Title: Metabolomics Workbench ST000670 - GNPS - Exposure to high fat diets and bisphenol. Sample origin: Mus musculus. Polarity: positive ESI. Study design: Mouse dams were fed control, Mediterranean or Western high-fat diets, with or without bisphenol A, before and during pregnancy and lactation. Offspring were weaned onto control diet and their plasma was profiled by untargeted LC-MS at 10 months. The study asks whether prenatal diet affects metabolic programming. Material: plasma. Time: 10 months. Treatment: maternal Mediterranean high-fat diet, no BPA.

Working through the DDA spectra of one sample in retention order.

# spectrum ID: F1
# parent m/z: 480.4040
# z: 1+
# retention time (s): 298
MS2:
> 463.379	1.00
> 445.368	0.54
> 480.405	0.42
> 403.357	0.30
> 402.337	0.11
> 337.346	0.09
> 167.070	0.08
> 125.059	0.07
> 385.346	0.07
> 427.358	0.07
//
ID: Main product ions: 463.379 C29H51O4+, 445.368 C29H49O3+, 403.357 C27H47O2+, 402.337 C26H44NO2+. Ion formula C29H54NO4+; adduct and structure open. (p = 1.00)

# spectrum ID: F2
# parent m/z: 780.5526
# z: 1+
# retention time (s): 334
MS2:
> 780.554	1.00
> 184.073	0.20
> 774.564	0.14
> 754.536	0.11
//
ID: Ion formula C42H80NNaO8P+; adduct and structure open. Another ion of the same compound would help confirm this. (p = 0.97)

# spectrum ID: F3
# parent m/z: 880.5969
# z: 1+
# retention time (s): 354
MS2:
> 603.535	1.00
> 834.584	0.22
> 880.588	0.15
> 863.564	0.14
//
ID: Ion formula C45H87NO13P+; adduct and structure open. (p = 1.00)

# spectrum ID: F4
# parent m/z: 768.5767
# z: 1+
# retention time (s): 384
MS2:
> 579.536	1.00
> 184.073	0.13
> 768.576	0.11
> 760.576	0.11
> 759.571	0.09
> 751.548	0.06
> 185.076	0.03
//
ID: Lipid: PG 34:0 (C40H79O10P, [M+NH4]+).

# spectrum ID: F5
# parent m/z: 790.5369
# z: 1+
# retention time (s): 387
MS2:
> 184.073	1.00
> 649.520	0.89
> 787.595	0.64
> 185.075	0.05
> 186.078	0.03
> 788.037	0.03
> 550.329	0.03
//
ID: Ion formula C45H77NO8P+; adduct and structure open. (p = 0.98)

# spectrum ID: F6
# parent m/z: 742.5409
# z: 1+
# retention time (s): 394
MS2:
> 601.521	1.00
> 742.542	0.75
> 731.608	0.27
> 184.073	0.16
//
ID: Ion formula C41H77NO8P+; adduct and structure open. (p = 0.94)

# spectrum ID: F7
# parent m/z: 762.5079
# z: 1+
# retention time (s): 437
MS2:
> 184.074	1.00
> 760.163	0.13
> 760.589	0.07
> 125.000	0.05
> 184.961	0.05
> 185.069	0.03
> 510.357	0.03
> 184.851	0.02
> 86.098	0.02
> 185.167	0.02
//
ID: Ion formula C43H73NO8P+; adduct and structure open. (p = 0.97)

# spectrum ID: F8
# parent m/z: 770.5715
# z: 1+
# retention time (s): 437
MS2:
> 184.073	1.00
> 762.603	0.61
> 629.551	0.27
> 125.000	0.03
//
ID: Assigned ions: 629.551 C41H73O4+, 184.073 C5H15NO4P+. Ion formula C43H81NO8P+; adduct and structure open. Class: Glycerophospholipids. (p = 0.99)

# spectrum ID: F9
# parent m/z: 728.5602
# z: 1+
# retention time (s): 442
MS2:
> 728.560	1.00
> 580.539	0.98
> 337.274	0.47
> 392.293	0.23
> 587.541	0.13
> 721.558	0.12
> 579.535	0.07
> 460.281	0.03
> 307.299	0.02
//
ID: Main product ions: 587.541 C39H71O3+, 579.535 C37H71O4+, 337.274 C21H37O3+. Likely formula C41H78NO7P ([M+H]+, ion C41H79NO7P+). (p = 0.90)

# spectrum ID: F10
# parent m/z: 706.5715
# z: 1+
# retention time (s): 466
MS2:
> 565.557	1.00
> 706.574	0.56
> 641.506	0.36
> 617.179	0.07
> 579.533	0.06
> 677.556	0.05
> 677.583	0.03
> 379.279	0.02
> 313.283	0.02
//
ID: Ion formula C39H81NO7P+; adduct and structure open. (p = 0.98)

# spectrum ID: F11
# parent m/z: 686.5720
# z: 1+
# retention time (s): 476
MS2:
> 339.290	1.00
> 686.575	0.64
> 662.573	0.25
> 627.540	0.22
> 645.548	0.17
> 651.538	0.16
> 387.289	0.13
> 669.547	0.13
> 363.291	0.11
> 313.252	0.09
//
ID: Ion formula C43H76NO5+; adduct and structure open. (p = 1.00)

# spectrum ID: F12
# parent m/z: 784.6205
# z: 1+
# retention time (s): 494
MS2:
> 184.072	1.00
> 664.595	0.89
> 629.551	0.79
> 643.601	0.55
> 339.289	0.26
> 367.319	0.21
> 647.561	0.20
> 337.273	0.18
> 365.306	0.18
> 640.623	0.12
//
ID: Fragments: 629.551 C41H73O4+, 184.072 C5H15NO4P+. Level 4: C45H87NO7P+.

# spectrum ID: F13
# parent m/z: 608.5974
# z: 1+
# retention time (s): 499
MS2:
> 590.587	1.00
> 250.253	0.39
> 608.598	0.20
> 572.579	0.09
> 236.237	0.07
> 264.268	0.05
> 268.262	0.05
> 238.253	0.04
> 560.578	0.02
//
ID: Ion formula C39H78NO3+; adduct and structure open. (p = 1.00)

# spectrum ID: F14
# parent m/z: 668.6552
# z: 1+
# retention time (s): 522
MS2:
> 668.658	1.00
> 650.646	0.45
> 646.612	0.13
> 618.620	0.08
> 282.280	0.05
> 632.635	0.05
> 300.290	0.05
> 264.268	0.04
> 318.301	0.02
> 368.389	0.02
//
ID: Fragments: 650.646 C42H84NO3+, 618.620 C41H80NO2+, 282.280 C18H36NO+. Ion formula C42H86NO4+; adduct and structure open. (p = 1.00)

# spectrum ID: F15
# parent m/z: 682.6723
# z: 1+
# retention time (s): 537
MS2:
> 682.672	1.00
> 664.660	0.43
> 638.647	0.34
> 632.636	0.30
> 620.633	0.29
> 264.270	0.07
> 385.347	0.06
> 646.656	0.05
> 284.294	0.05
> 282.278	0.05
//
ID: Fragments: 664.660 C43H86NO3+, 638.647 C41H84NO3+. Ion formula C43H88NO4+; adduct and structure open. (p = 0.98)

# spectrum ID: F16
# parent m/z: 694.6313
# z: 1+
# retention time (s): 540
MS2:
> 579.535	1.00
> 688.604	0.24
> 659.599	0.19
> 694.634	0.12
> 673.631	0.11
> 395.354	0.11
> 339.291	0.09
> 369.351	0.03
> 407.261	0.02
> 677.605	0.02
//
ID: Fragment formulas: 659.599 C43H79O4+, 579.535 C37H71O4+, 395.354 C25H47O3+, 339.291 C21H39O3+. Likely formula C43H80O5 ([M+NH4]+, ion C43H84NO5+). (p = 0.94)

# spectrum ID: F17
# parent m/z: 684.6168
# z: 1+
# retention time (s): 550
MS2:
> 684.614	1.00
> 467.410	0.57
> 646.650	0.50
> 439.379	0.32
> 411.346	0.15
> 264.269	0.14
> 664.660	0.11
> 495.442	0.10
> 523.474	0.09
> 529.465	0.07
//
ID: Peaks explained: 467.410 C29H55O4+, 439.379 C27H51O4+. Ion formula C41H82NO6+; adduct and structure open. (p = 0.99)

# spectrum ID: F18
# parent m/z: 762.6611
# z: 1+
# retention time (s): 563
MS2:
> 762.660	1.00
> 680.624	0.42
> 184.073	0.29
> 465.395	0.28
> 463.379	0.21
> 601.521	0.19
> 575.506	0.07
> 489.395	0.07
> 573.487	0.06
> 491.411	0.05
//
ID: Formula only (level 4): ion C47H88NO6+; adduct uncertain.

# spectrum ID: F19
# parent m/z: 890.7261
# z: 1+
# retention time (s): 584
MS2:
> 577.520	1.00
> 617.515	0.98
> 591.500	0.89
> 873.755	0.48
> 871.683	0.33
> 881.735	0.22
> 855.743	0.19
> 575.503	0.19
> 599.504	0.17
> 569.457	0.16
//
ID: Ion formula probably C57H96NO6+.

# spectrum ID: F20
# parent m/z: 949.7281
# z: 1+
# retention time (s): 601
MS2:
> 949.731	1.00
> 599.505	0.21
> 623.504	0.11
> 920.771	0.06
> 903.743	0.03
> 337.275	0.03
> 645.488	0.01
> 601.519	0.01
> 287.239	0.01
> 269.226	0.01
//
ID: Ion formula probably C61H98NaO6+.
